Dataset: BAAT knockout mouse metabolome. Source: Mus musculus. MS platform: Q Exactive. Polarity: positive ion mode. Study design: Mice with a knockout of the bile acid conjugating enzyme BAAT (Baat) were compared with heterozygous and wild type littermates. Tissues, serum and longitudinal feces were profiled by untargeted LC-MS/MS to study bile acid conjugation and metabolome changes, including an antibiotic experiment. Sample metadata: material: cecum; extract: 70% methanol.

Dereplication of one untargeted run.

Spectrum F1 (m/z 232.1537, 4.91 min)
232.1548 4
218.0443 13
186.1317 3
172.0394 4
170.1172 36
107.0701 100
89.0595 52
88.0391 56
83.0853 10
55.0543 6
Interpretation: Composition C11H22NO4+; not identified further. Confidence 1.00.
Fragment ions: m/z 232.1548 C11H22NO4+ precursor; m/z 170.1172 C9H16NO2+ (loss of C2H6O2); m/z 107.0701 C4H11O3+; m/z 89.0595 C4H9O2+; m/z 88.0391 C3H6NO2+; m/z 83.0853 C6H11+; m/z 55.0543 C4H7+

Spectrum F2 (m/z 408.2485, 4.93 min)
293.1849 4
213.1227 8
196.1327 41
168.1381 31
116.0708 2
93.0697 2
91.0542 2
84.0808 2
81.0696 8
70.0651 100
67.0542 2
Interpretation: Ion C21H34N3O5+, likely [M+H]+ of C21H33N3O5; structure open. Confidence 0.99.
Fragment ions: m/z 213.1227 C10H17N2O3+; m/z 196.1327 C11H18NO2+; m/z 168.1381 C10H18NO+; m/z 81.0696 C6H9+; m/z 70.0651 C4H8N+
Candidates for C21H33N3O5 [M+H]+, with the chance of each: CC(C)CCC(=O)N1CCCC1C(=O)N1CCCC1C(=O)N1CCCC1C(=O)O (in silico): 20%; other: 80%

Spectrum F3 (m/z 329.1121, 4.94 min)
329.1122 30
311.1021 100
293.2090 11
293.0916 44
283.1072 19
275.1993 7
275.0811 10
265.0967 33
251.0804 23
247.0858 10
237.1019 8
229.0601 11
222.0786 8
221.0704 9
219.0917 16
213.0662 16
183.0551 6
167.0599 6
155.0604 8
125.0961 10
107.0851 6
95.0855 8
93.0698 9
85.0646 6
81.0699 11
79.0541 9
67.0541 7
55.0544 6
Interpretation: Ion C17H17N2O5+, likely [M+H]+ of C17H16N2O5; structure open. Likely class: Harmala alkaloids. Confidence 0.94.
Fragment ions: m/z 329.1122 C17H17N2O5+ precursor; m/z 311.1021 C17H15N2O4+ (loss of H2O); m/z 293.0916 C17H13N2O3+ (loss of 2 H2O); m/z 283.1072 C16H15N2O3+ (loss of CH2O2); m/z 275.0811 C17H11N2O2+ (loss of 3 H2O); m/z 265.0967 C16H13N2O2+ (loss of CH2O2 + H2O); m/z 251.0804 C15H11N2O2+ (loss of C2H6O3); m/z 247.0858 C16H11N2O+ (loss of CH6O4); m/z 237.1019 C15H13N2O+ (loss of C2H4O4); m/z 229.0601 C12H9N2O3+; m/z 221.0704 C14H9N2O+; m/z 219.0917 C15H11N2+; m/z 213.0662 C12H9N2O2+; m/z 183.0551 C11H7N2O+; m/z 167.0599 C11H7N2+; m/z 155.0604 C10H7N2+; m/z 107.0851 C8H11+; m/z 95.0855 C7H11+; m/z 93.0698 C7H9+; m/z 85.0646 C5H9O+; m/z 81.0699 C6H9+; m/z 79.0541 C6H7+; m/z 67.0541 C5H7+; m/z 55.0544 C4H7+
Candidates for C17H16N2O5 [M+H]+, with the chance of each: O=C(O)c1cc2c([nH]c3ccccc32)c(C(=O)CCC(O)CO)n1 (in silico): 19%; O=C(O)CCCC(O)c1nc(C(=O)O)cc2c1[nH]c1ccccc12 (in silico): 3%; other: 78%

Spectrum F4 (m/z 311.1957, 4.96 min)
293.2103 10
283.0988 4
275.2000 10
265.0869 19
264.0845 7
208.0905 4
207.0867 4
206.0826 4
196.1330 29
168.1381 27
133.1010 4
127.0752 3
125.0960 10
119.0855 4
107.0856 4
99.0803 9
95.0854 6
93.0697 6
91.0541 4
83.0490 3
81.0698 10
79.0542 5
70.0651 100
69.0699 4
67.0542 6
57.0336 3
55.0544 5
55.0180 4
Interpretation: Ion C16H27N2O4+, likely [M+H]+ of C16H26N2O4; structure open. Likely class: Carboxylic acids and derivatives. Confidence 0.97.
Fragment ions: m/z 196.1330 C11H18NO2+; m/z 168.1381 C10H18NO+; m/z 125.0960 C8H13O+; m/z 107.0856 C8H11+; m/z 99.0803 C6H11O+; m/z 95.0854 C7H11+; m/z 93.0697 C7H9+; m/z 81.0698 C6H9+; m/z 79.0542 C6H7+; m/z 70.0651 C4H8N+; m/z 67.0542 C5H7+; m/z 55.0544 C4H7+
Candidates for C16H26N2O4 [M+H]+, with the chance of each: CCCCCC(=O)N1CCCC1C(=O)N1CCCC1C(=O)O (in silico): 16%; other: 84%

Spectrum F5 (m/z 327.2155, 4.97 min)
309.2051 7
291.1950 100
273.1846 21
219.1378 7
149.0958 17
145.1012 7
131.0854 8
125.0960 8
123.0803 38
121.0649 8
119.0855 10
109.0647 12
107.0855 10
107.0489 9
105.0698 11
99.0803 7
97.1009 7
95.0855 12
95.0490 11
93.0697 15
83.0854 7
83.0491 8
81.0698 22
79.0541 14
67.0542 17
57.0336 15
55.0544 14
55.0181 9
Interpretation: Ion C18H31O5+, likely [M+H]+ of C18H30O5; structure open. Confidence 0.78.
Fragment ions: m/z 309.2051 C18H29O4+ (loss of H2O); m/z 291.1950 C18H27O3+ (loss of 2 H2O); m/z 273.1846 C18H25O2+ (loss of 3 H2O); m/z 149.0958 C10H13O+; m/z 145.1012 C11H13+; m/z 131.0854 C10H11+; m/z 125.0960 C8H13O+; m/z 123.0803 C8H11O+; m/z 121.0649 C8H9O+; m/z 119.0855 C9H11+; m/z 109.0647 C7H9O+; m/z 107.0855 C8H11+; m/z 107.0489 C7H7O+; m/z 105.0698 C8H9+; m/z 99.0803 C6H11O+; m/z 97.1009 C7H13+; m/z 95.0855 C7H11+; m/z 95.0490 C6H7O+; m/z 93.0697 C7H9+; m/z 83.0854 C6H11+; m/z 83.0491 C5H7O+; m/z 81.0698 C6H9+; m/z 79.0541 C6H7+; m/z 67.0542 C5H7+; m/z 57.0336 C3H5O+; m/z 55.0544 C4H7+; m/z 55.0181 C3H3O+

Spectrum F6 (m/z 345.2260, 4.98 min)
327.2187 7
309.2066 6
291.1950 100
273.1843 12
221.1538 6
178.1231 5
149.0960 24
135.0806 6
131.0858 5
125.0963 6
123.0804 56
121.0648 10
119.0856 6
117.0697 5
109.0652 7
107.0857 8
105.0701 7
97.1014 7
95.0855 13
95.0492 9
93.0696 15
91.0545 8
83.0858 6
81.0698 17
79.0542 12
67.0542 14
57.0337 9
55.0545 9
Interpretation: Ion C18H33O6+, likely [M+H]+ of C18H32O6; structure open. Confidence 0.89.
Fragment ions: m/z 309.2066 C18H29O4+ (loss of 2 H2O); m/z 291.1950 C18H27O3+ (loss of 3 H2O); m/z 273.1843 C18H25O2+ (loss of H8O4); m/z 149.0960 C10H13O+; m/z 135.0806 C9H11O+; m/z 131.0858 C10H11+; m/z 125.0963 C8H13O+; m/z 123.0804 C8H11O+; m/z 121.0648 C8H9O+; m/z 119.0856 C9H11+; m/z 117.0697 C9H9+; m/z 109.0652 C7H9O+; m/z 107.0857 C8H11+; m/z 105.0701 C8H9+; m/z 97.1014 C7H13+; m/z 95.0855 C7H11+; m/z 95.0492 C6H7O+; m/z 93.0696 C7H9+; m/z 91.0545 C7H7+; m/z 83.0858 C6H11+; m/z 81.0698 C6H9+; m/z 79.0542 C6H7+; m/z 67.0542 C5H7+; m/z 57.0337 C3H5O+; m/z 55.0545 C4H7+
Candidates for C18H32O6 [M+H]+, with the chance of each: delta14-10-PhytoF, CCC(O)C=CC1OC(C(O)CCCCCCCC(=O)O)CC1O: 7%; FA 18:2+4O, CCC(O)C1CC(O)C(C=CC(O)CCCCCCCC(=O)O)O1: 6%; delta10-13-PhytoF, CCC1OC(C(O)C=CC(O)CCCCCCCC(=O)O)CC1O: 4%; delta14-9-PhytoF, CCC(O)C=CC(O)C1CC(O)C(CCCCCCCC(=O)O)O1: 4%; other: 79%

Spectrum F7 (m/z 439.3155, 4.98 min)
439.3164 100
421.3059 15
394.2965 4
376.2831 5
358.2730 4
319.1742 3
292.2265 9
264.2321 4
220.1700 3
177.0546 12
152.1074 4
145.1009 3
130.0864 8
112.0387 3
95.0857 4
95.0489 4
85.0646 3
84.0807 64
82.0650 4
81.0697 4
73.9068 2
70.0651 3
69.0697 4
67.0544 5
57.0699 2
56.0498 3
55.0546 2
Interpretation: Ion C24H43N2O5+, likely [M+H]+ of C24H42N2O5; structure open. Confidence 0.79.
Fragment ions: m/z 439.3164 C24H43N2O5+ precursor; m/z 421.3059 C24H41N2O4+ (loss of H2O); m/z 376.2831 C23H38NO3+ (loss of CH5NO2); m/z 358.2730 C23H36NO2+ (loss of CH7NO3); m/z 292.2265 C18H30NO2+; m/z 264.2321 C17H30NO+; m/z 220.1700 C14H22NO+; m/z 177.0546 C10H9O3+; m/z 152.1074 C9H14NO+; m/z 145.1009 C11H13+; m/z 130.0864 C6H12NO2+; m/z 112.0387 C5H6NO2+; m/z 95.0857 C7H11+; m/z 95.0489 C6H7O+; m/z 85.0646 C5H9O+; m/z 84.0807 C5H10N+; m/z 82.0650 C5H8N+; m/z 81.0697 C6H9+; m/z 69.0697 C5H9+; m/z 67.0544 C5H7+; m/z 56.0498 C3H6N+

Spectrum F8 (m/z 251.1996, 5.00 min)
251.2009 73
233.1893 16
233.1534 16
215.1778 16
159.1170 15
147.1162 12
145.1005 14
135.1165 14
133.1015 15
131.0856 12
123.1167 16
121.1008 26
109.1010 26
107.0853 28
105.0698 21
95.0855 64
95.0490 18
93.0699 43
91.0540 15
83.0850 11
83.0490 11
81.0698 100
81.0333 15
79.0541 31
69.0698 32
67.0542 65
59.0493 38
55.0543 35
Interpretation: Composition C16H27O2+; not identified further. Likely class: Fatty Acyls. Confidence 1.00.
Fragment ions: m/z 251.2009 C16H27O2+ precursor; m/z 233.1893 C16H25O+ (loss of H2O); m/z 147.1162 C11H15+; m/z 135.1165 C10H15+; m/z 133.1015 C10H13+; m/z 131.0856 C10H11+; m/z 123.1167 C9H15+; m/z 121.1008 C9H13+; m/z 109.1010 C8H13+; m/z 107.0853 C8H11+; m/z 105.0698 C8H9+; m/z 95.0855 C7H11+; m/z 95.0490 C6H7O+; m/z 93.0699 C7H9+; m/z 91.0540 C7H7+; m/z 83.0850 C6H11+; m/z 83.0490 C5H7O+; m/z 81.0698 C6H9+; m/z 81.0333 C5H5O+; m/z 79.0541 C6H7+; m/z 69.0698 C5H9+; m/z 67.0542 C5H7+; m/z 59.0493 C3H7O+; m/z 55.0543 C4H7+

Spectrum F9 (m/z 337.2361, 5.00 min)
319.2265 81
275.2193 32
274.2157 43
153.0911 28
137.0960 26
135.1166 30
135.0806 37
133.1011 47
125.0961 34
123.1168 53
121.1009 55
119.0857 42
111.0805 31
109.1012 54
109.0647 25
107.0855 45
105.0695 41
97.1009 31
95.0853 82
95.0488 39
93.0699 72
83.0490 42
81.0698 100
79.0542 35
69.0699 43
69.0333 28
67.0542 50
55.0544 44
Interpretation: Composition C20H33O4+; not identified further. Confidence 1.00.
Fragment ions: m/z 319.2265 C20H31O3+ (loss of H2O); m/z 153.0911 C9H13O2+; m/z 137.0960 C9H13O+; m/z 135.1166 C10H15+; m/z 135.0806 C9H11O+; m/z 133.1011 C10H13+; m/z 125.0961 C8H13O+; m/z 123.1168 C9H15+; m/z 121.1009 C9H13+; m/z 119.0857 C9H11+; m/z 111.0805 C7H11O+; m/z 109.1012 C8H13+; m/z 109.0647 C7H9O+; m/z 107.0855 C8H11+; m/z 105.0695 C8H9+; m/z 97.1009 C7H13+; m/z 95.0853 C7H11+; m/z 95.0488 C6H7O+; m/z 93.0699 C7H9+; m/z 83.0490 C5H7O+; m/z 81.0698 C6H9+; m/z 79.0542 C6H7+; m/z 69.0699 C5H9+; m/z 69.0333 C4H5O+; m/z 67.0542 C5H7+; m/z 55.0544 C4H7+

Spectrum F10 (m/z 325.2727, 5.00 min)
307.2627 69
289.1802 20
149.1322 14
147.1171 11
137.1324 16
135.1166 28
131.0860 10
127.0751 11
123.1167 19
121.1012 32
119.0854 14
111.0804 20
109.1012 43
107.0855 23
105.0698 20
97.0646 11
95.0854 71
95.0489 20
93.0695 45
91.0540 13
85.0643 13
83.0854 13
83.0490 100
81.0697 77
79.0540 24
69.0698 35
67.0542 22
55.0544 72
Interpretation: Composition C20H37O3+; not identified further. Confidence 0.99.
Fragment ions: m/z 307.2627 C20H35O2+ (loss of H2O); m/z 149.1322 C11H17+; m/z 147.1171 C11H15+; m/z 137.1324 C10H17+; m/z 135.1166 C10H15+; m/z 131.0860 C10H11+; m/z 127.0751 C7H11O2+; m/z 123.1167 C9H15+; m/z 121.1012 C9H13+; m/z 119.0854 C9H11+; m/z 111.0804 C7H11O+; m/z 109.1012 C8H13+; m/z 107.0855 C8H11+; m/z 105.0698 C8H9+; m/z 97.0646 C6H9O+; m/z 95.0854 C7H11+; m/z 95.0489 C6H7O+; m/z 93.0695 C7H9+; m/z 91.0540 C7H7+; m/z 85.0643 C5H9O+; m/z 83.0854 C6H11+; m/z 83.0490 C5H7O+; m/z 81.0697 C6H9+; m/z 79.0540 C6H7+; m/z 69.0698 C5H9+; m/z 67.0542 C5H7+; m/z 55.0544 C4H7+

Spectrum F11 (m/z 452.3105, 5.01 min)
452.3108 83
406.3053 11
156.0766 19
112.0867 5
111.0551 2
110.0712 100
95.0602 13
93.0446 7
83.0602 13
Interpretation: Ion C24H42N3O5+, likely [M+H]+ of C24H41N3O5; structure open. Likely class: Carboxylic acids and derivatives. Confidence 0.93.
Fragment ions: m/z 452.3108 C24H42N3O5+ precursor; m/z 406.3053 C23H40N3O3+ (loss of CH2O2); m/z 156.0766 C6H10N3O2+; m/z 112.0867 C5H10N3+; m/z 110.0712 C5H8N3+; m/z 95.0602 C5H7N2+; m/z 93.0446 C5H5N2+; m/z 83.0602 C4H7N2+
Candidates for C24H41N3O5 [M+H]+, with the chance of each: O=C(O)CCCCCCCCCCCCCCCCC(=O)NC(Cc1cnc[nH]1)C(=O)O (in silico): 9%; O=C(CCCCCCCC1OC1CCCCCCCCO)NC(Cc1cnc[nH]1)C(=O)O (in silico): 5%; other: 86%

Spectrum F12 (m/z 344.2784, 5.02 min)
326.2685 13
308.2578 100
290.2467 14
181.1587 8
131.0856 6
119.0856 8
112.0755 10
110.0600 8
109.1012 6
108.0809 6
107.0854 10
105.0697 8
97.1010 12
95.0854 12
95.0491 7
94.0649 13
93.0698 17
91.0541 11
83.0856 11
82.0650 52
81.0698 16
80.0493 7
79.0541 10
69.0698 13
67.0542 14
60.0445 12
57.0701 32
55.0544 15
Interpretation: Composition C19H38NO4+; not identified further. Confidence 0.99.
Fragment ions: m/z 326.2685 C19H36NO3+ (loss of H2O); m/z 308.2578 C19H34NO2+ (loss of 2 H2O); m/z 290.2467 C19H32NO+ (loss of 3 H2O); m/z 181.1587 C12H21O+; m/z 131.0856 C10H11+; m/z 119.0856 C9H11+; m/z 112.0755 C6H10NO+; m/z 110.0600 C6H8NO+; m/z 109.1012 C8H13+; m/z 108.0809 C7H10N+; m/z 107.0854 C8H11+; m/z 105.0697 C8H9+; m/z 97.1010 C7H13+; m/z 95.0854 C7H11+; m/z 95.0491 C6H7O+; m/z 94.0649 C6H8N+; m/z 93.0698 C7H9+; m/z 91.0541 C7H7+; m/z 83.0856 C6H11+; m/z 82.0650 C5H8N+; m/z 81.0698 C6H9+; m/z 80.0493 C5H6N+; m/z 79.0541 C6H7+; m/z 69.0698 C5H9+; m/z 67.0542 C5H7+; m/z 60.0445 C2H6NO+; m/z 57.0701 C4H9+; m/z 55.0544 C4H7+

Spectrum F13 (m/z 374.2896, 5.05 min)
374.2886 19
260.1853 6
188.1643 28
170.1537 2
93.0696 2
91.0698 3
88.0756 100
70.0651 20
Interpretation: Best ion formula, uncertain: C20H40NO5+. Confidence 0.85.
Fragment ions: m/z 374.2886 C20H40NO5+ precursor; m/z 260.1853 C13H26NO4+; m/z 188.1643 C10H22NO2+; m/z 88.0756 C4H10NO+; m/z 70.0651 C4H8N+

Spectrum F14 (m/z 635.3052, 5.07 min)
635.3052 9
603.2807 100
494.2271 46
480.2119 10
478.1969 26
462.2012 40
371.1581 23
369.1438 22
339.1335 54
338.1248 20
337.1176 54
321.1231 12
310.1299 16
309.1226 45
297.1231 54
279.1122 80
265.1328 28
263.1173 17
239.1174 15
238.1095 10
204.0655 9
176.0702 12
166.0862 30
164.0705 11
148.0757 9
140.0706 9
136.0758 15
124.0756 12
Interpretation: Ion C34H43N4O8+, likely [M+H]+ of C34H42N4O8; structure open. Likely class: Tetrapyrroles and derivatives. Confidence 0.95.
Fragment ions: m/z 635.3052 C34H43N4O8+ precursor; m/z 603.2807 C33H39N4O7+ (loss of CH4O); m/z 494.2271 C27H32N3O6+; m/z 480.2119 C26H30N3O6+; m/z 478.1969 C26H28N3O6+; m/z 462.2012 C26H28N3O5+; m/z 371.1581 C17H25NO8+•; m/z 369.1438 C20H21N2O5+; m/z 339.1335 C19H19N2O4+; m/z 338.1248 C19H18N2O4+•; m/z 337.1176 C19H17N2O4+; m/z 321.1231 C19H17N2O3+; m/z 310.1299 C18H18N2O3+•; m/z 309.1226 C18H17N2O3+; m/z 297.1231 C17H17N2O3+; m/z 279.1122 C17H15N2O2+; m/z 265.1328 C17H17N2O+; m/z 263.1173 C17H15N2O+; m/z 239.1174 C15H15N2O+; m/z 204.0655 C11H10NO3+; m/z 176.0702 C10H10NO2+; m/z 166.0862 C9H12NO2+; m/z 164.0705 C9H10NO2+; m/z 148.0757 C9H10NO+; m/z 140.0706 C7H10NO2+; m/z 136.0758 C8H10NO+; m/z 124.0756 C7H10NO+
Candidates for C34H42N4O8 [M+H]+, with the chance of each: CCC1=C(C)C(=O)NC1Cc1[nH]c2c(c1C)C(=O)C(C(=O)OC)C2c1[nH]c(CC2NC(=O)C(CCO)=C2C)c(C)c1CCC(=O)O (in silico): 7%; C=CC1=C(C)C(Cc2[nH]c(C3c4[nH]c(CC5NC(=O)C(C)C5CCO)c(C)c4C(=O)C3C(=O)OC)c(CCC(=O)O)c2C)NC1=O (in silico): 3%; other: 90%

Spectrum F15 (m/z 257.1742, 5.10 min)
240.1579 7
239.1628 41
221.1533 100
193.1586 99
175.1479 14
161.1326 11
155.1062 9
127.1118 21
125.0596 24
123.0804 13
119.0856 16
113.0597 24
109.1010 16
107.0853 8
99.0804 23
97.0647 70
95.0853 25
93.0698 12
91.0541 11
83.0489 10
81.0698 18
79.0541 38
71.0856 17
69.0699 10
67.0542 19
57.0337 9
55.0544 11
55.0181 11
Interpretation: Ion C14H25O4+, likely [M+H]+ of C14H24O4; structure open. Confidence 0.93.
Fragment ions: m/z 221.1533 C14H21O2+ (loss of 2 H2O); m/z 193.1586 C13H21O+ (loss of CH2O2 + H2O); m/z 175.1479 C13H19+ (loss of CH6O4); m/z 161.1326 C12H17+ (loss of C2H8O4); m/z 155.1062 C9H15O2+; m/z 127.1118 C8H15O+; m/z 125.0596 C7H9O2+; m/z 123.0804 C8H11O+; m/z 119.0856 C9H11+; m/z 113.0597 C6H9O2+; m/z 109.1010 C8H13+; m/z 107.0853 C8H11+; m/z 99.0804 C6H11O+; m/z 97.0647 C6H9O+; m/z 95.0853 C7H11+; m/z 93.0698 C7H9+; m/z 91.0541 C7H7+; m/z 83.0489 C5H7O+; m/z 81.0698 C6H9+; m/z 79.0541 C6H7+; m/z 71.0856 C5H11+; m/z 69.0699 C5H9+; m/z 67.0542 C5H7+; m/z 57.0337 C3H5O+; m/z 55.0544 C4H7+; m/z 55.0181 C3H3O+

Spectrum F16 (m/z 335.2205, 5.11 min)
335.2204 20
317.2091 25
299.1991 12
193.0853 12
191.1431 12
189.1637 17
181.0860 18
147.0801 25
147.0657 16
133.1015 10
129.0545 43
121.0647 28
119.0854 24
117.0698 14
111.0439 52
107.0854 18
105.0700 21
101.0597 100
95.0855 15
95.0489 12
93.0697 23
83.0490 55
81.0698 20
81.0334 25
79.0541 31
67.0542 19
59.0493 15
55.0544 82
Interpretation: Composition C20H31O4+; not identified further. Confidence 1.00.
Fragment ions: m/z 335.2204 C20H31O4+ precursor; m/z 299.1991 C20H27O2+ (loss of 2 H2O); m/z 193.0853 C11H13O3+; m/z 191.1431 C13H19O+; m/z 189.1637 C14H21+; m/z 181.0860 C10H13O3+; m/z 147.0801 C10H11O+; m/z 147.0657 C6H11O4+; m/z 133.1015 C10H13+; m/z 129.0545 C6H9O3+; m/z 121.0647 C8H9O+; m/z 119.0854 C9H11+; m/z 117.0698 C9H9+; m/z 111.0439 C6H7O2+; m/z 107.0854 C8H11+; m/z 105.0700 C8H9+; m/z 101.0597 C5H9O2+; m/z 95.0855 C7H11+; m/z 95.0489 C6H7O+; m/z 93.0697 C7H9+; m/z 83.0490 C5H7O+; m/z 81.0698 C6H9+; m/z 81.0334 C5H5O+; m/z 79.0541 C6H7+; m/z 67.0542 C5H7+; m/z 59.0493 C3H7O+; m/z 55.0544 C4H7+

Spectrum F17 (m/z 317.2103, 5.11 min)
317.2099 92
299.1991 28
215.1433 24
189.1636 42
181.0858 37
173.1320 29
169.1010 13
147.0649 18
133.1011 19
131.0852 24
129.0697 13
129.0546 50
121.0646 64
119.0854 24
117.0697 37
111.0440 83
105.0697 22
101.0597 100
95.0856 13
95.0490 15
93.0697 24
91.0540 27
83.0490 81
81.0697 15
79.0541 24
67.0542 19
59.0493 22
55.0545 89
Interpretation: Level 3: related to the [M+H]+ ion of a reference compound, CCC=CCC(O)C=CC1C(O)CC2OC(=CCCCC(=O)O)CC21, with -H2O2 (-34.0055 Da). That gives C20H28O3 ([M+H]+). The formula is firmer than the structure. Possibly an in-source product of F16.
Fragment ions: m/z 317.2099 C20H29O3+ precursor; m/z 299.1991 C20H27O2+ (loss of H2O); m/z 181.0858 C10H13O3+; m/z 169.1010 C13H13+; m/z 131.0852 C10H11+; m/z 129.0697 C10H9+; m/z 129.0546 C6H9O3+; m/z 121.0646 C8H9O+; m/z 119.0854 C9H11+; m/z 117.0697 C9H9+; m/z 111.0440 C6H7O2+; m/z 105.0697 C8H9+; m/z 101.0597 C5H9O2+; m/z 95.0856 C7H11+; m/z 95.0490 C6H7O+; m/z 93.0697 C7H9+; m/z 91.0540 C7H7+; m/z 83.0490 C5H7O+; m/z 81.0697 C6H9+; m/z 79.0541 C6H7+; m/z 67.0542 C5H7+; m/z 55.0545 C4H7+

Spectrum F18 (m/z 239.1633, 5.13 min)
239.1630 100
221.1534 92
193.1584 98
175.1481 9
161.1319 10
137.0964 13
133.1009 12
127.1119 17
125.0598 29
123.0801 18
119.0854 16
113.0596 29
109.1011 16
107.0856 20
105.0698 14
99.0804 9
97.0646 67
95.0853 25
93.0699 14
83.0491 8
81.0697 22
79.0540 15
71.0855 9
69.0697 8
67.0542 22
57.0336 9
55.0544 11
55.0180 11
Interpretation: Composition C14H23O3+; not identified further. Confidence 1.00. Possibly an in-source product of F15.
Fragment ions: m/z 239.1630 C14H23O3+ precursor; m/z 221.1534 C14H21O2+ (loss of H2O); m/z 193.1584 C13H21O+ (loss of CH2O2); m/z 175.1481 C13H19+ (loss of CH2O2 + H2O); m/z 161.1319 C12H17+ (loss of C2H6O3); m/z 137.0964 C9H13O+; m/z 133.1009 C10H13+; m/z 127.1119 C8H15O+; m/z 125.0598 C7H9O2+; m/z 123.0801 C8H11O+; m/z 119.0854 C9H11+; m/z 113.0596 C6H9O2+; m/z 109.1011 C8H13+; m/z 107.0856 C8H11+; m/z 105.0698 C8H9+; m/z 99.0804 C6H11O+; m/z 97.0646 C6H9O+; m/z 95.0853 C7H11+; m/z 93.0699 C7H9+; m/z 83.0491 C5H7O+; m/z 81.0697 C6H9+; m/z 79.0540 C6H7+; m/z 71.0855 C5H11+; m/z 69.0697 C5H9+; m/z 67.0542 C5H7+; m/z 57.0336 C3H5O+; m/z 55.0544 C4H7+; m/z 55.0180 C3H3O+

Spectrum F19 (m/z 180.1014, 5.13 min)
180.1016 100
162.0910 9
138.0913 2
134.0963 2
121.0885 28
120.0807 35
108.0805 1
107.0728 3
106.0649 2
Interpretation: Composition C10H14NO2+; not identified further. Likely class: Pyridines and derivatives. Confidence 1.00.
Fragment ions: m/z 180.1016 C10H14NO2+ precursor; m/z 162.0910 C10H12NO+ (loss of H2O); m/z 138.0913 C8H12NO+ (loss of C2H2O); m/z 134.0963 C9H12N+ (loss of CH2O2); m/z 121.0885 C8H11N+•; m/z 120.0807 C8H10N+ (loss of C2H4O2); m/z 106.0649 C7H8N+ (loss of C3H6O2)

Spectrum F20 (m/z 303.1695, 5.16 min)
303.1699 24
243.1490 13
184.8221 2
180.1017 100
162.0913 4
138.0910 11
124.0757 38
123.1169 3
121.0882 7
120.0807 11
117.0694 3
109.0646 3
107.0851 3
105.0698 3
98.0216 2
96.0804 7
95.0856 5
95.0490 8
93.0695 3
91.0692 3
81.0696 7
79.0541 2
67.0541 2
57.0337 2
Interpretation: Composition C17H23N2O3+; not identified further. Confidence 0.99.
Fragment ions: m/z 303.1699 C17H23N2O3+ precursor; m/z 243.1490 C15H19N2O+ (loss of C2H4O2); m/z 180.1017 C10H14NO2+; m/z 138.0910 C8H12NO+; m/z 124.0757 C7H10NO+; m/z 120.0807 C8H10N+; m/z 96.0804 C6H10N+; m/z 95.0856 C7H11+; m/z 95.0490 C6H7O+; m/z 81.0696 C6H9+

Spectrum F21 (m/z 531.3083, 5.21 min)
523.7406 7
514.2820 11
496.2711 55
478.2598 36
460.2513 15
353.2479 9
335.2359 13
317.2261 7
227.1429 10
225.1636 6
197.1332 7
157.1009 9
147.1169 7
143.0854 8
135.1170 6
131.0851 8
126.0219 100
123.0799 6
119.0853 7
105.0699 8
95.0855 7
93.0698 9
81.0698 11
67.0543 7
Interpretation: Ion C26H47N2O7S+, likely [M+NH4]+ of C26H43NO7S; structure open. Likely class: Steroids and steroid derivatives. Confidence 0.94.
Fragment ions: m/z 514.2820 C26H44NO7S+ (loss of NH3); m/z 496.2711 C26H42NO6S+ (loss of H2O + NH3); m/z 478.2598 C26H40NO5S+ (loss of 2 H2O + NH3); m/z 460.2513 C26H38NO4S+ (loss of H9NO3); m/z 227.1429 C16H19O+; m/z 225.1636 C17H21+; m/z 197.1332 C15H17+; m/z 157.1009 C12H13+; m/z 147.1169 C11H15+; m/z 143.0854 C11H11+; m/z 135.1170 C10H15+; m/z 131.0851 C10H11+; m/z 126.0219 C2H8NO3S+; m/z 123.0799 C8H11O+; m/z 119.0853 C9H11+; m/z 105.0699 C8H9+; m/z 95.0855 C7H11+; m/z 93.0698 C7H9+; m/z 81.0698 C6H9+; m/z 67.0543 C5H7+
Candidates for C26H43NO7S [M+NH4]+, with the chance of each: 7-oxo-taurodeoxycholate, CC(CCC(=O)NCCS(=O)(=O)O)C1CCC2C3C(=O)CC4CC(O)CCC4(C)C3CC(O)C12C: 17%; CC(CCC(=O)NCCS(=O)(=O)O)C1CCC2C3C(=O)C(O)C4CC(O)CCC4(C)C3CCC12C (in silico): 9%; other: 74%

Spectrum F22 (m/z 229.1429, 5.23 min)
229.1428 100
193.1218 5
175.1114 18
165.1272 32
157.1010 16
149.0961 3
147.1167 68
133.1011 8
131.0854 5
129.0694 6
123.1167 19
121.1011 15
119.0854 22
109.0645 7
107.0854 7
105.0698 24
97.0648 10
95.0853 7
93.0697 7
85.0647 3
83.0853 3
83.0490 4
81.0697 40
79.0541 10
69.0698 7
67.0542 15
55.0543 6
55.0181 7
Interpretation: [M+H]+ of FA 12:2;O2, C12H20O4; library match, given at the level the spectrum supports. The places of the oxygens and of any double bond are not determined. Belongs to fatty acid.
Fragment ions: m/z 229.1428 C12H21O4+ precursor; m/z 193.1218 C12H17O2+ (loss of 2 H2O); m/z 175.1114 C12H15O+ (loss of 3 H2O); m/z 165.1272 C11H17O+ (loss of CH2O2 + H2O); m/z 157.1010 C12H13+ (loss of H8O4); m/z 147.1167 C11H15+ (loss of CH6O4); m/z 133.1011 C10H13+ (loss of C2H8O4); m/z 131.0854 C10H11+ (loss of C2H10O4); m/z 129.0694 C10H9+; m/z 123.1167 C9H15+; m/z 121.1011 C9H13+; m/z 119.0854 C9H11+; m/z 109.0645 C7H9O+; m/z 107.0854 C8H11+; m/z 105.0698 C8H9+; m/z 97.0648 C6H9O+; m/z 95.0853 C7H11+; m/z 93.0697 C7H9+; m/z 85.0647 C5H9O+; m/z 83.0853 C6H11+; m/z 83.0490 C5H7O+; m/z 81.0697 C6H9+; m/z 79.0541 C6H7+; m/z 69.0698 C5H9+; m/z 67.0542 C5H7+; m/z 55.0543 C4H7+; m/z 55.0181 C3H3O+
